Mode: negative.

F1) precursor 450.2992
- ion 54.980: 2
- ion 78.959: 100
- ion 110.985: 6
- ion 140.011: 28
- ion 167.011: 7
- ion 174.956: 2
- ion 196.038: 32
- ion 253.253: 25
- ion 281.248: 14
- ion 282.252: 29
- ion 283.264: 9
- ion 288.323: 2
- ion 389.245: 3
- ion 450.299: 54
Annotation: Ion formula C22H45NO6P-; adduct and structure open. Class: Glycerophospholipids. Eluted at 11.8 min. Energy setting: 35.
Peak formulas, by exact mass: 450.299 C22H45NO6P- precursor; 283.264 C18H35O2-; 281.248 C18H33O2-; 253.253 C17H33O-; 196.038 C5H11NO5P-; 167.011 C4H8O5P-; 140.011 C2H7NO4P-; 110.985 CH4O4P-; 78.959 O3P-

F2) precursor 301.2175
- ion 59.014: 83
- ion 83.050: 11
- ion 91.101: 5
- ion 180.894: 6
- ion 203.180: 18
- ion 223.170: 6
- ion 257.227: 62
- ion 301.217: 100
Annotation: Lipid FA 20:5 (C20H30O2, [M-H]-); chains and positions are not fixed. Eluted at 11.4 min. Energy setting: 35.
Peak formulas, by exact mass: 301.217 C20H29O2- precursor; 257.227 C19H29- (loss of CO2); 223.170 C14H23O2- (loss of C6H6); 203.180 C15H23- (loss of C5H6O2); 83.050 C5H7O-; 59.014 C2H3O2-

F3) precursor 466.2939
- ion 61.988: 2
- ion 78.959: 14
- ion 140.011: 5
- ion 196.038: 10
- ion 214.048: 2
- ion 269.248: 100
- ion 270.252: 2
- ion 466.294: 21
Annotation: Lipid: LPE 17:0 (C22H46NO7P, [M-H]-). Branching and the place of the chain on the backbone are not determined. Eluted at 11.5 min. Energy setting: 35.
Peak formulas, by exact mass: 466.294 C22H45NO7P- precursor; 269.248 C17H33O2-; 196.038 C5H11NO5P-; 140.011 C2H7NO4P-; 78.959 O3P-

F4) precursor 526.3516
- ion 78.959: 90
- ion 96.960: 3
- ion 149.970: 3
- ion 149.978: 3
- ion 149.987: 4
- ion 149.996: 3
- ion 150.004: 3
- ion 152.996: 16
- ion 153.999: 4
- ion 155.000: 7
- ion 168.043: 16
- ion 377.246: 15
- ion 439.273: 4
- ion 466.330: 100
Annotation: Ion formula C25H53NO8P-; adduct and structure open. Class: Glycerophospholipids. Eluted at 11.6 min. Energy setting: 35.
Peak formulas, by exact mass: 466.330 C23H49NO6P- (loss of C2H4O2); 377.246 C19H38O5P-; 168.043 C4H11NO4P-; 152.996 C3H6O5P-; 78.959 O3P-

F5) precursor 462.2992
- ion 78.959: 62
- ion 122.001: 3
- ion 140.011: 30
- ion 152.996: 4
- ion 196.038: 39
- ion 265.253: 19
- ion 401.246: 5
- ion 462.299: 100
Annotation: Ion formula C23H45NO6P-; adduct and structure open. Class: Glycerophospholipids. Eluted at 11.7 min. Energy setting: 35.
Peak formulas, by exact mass: 462.299 C23H45NO6P- precursor; 401.246 C21H38O5P- (loss of C2H7NO); 265.253 C18H33O-; 196.038 C5H11NO5P-; 152.996 C3H6O5P-; 140.011 C2H7NO4P-; 122.001 C2H5NO3P-; 78.959 O3P-

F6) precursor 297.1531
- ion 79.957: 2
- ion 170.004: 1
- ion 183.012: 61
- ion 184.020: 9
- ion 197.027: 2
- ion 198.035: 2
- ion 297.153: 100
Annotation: Ion formula C16H25O3S-; adduct and structure open. Class: Benzene and substituted derivatives. Eluted at 11.6 min. Energy setting: 35.
Peak formulas, by exact mass: 297.153 C16H25O3S- precursor; 184.020 C8H8O3S-•; 183.012 C8H7O3S-

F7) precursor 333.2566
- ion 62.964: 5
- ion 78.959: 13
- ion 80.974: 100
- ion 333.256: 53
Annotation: Likely formula C18H39O3P ([M-H]-, ion C18H38O3P-). Eluted at 11.5 min. Energy setting: 35.
Chance of each structure for C18H39O3P [M-H]-: CCCCCCCCCCCCCCCCCCO[PH](=O)O 29%; octadecan-3-yl dihydrogen phosphite, CCCCCCCCCCCCCCCC(CC)OP(O)O 3%; CC(C)CCCCCCCCCCCCCCCOP(O)O (in silico) 3%; not listed 65%
Peak formulas, by exact mass: 333.256 C18H38O3P- precursor; 80.974 H2O3P-; 78.959 O3P-

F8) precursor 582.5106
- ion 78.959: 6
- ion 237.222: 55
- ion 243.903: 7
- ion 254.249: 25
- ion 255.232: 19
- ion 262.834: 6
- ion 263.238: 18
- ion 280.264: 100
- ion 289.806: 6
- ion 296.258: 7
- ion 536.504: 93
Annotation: Ion formula C35H68NO5-; adduct and structure open. Class: Sphingolipids. Eluted at 11.7 min. Energy setting: 35.
Peak formulas, by exact mass: 536.504 C34H66NO3- (loss of CH2O2); 280.264 C18H34NO-; 263.238 C18H31O-; 255.232 C16H31O2-; 254.249 C16H32NO-; 237.222 C16H29O-

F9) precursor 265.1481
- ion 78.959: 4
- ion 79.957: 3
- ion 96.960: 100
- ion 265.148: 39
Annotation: [M-H]- of C12H26O4S: Dodecyl sulfate, CCCCCCCCCCCCOS(=O)(=O)O, or an isomer much like it. Class: Organic sulfuric acids and derivatives. Eluted at 11.7 min. Energy setting: 35.
Chance of each structure for C12H26O4S [M-H]-: Dodecyl sulfate, CCCCCCCCCCCCOS(=O)(=O)O 91%; not listed 9%
Peak formulas, by exact mass: 265.148 C12H25O4S- precursor; 96.960 HO4S-

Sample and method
Sample origin: Homo sapiens
Instrument: Thermo Fusion Tribrid Orbitrap
Preparation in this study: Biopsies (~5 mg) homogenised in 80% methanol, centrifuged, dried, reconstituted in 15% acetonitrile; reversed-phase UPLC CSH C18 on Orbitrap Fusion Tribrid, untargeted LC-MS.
This injection: material: colon biopsy; clinical group: non-IBD control; treatment: none (non-IBD control); sample source: Biopsy; factor: Control
Dataset: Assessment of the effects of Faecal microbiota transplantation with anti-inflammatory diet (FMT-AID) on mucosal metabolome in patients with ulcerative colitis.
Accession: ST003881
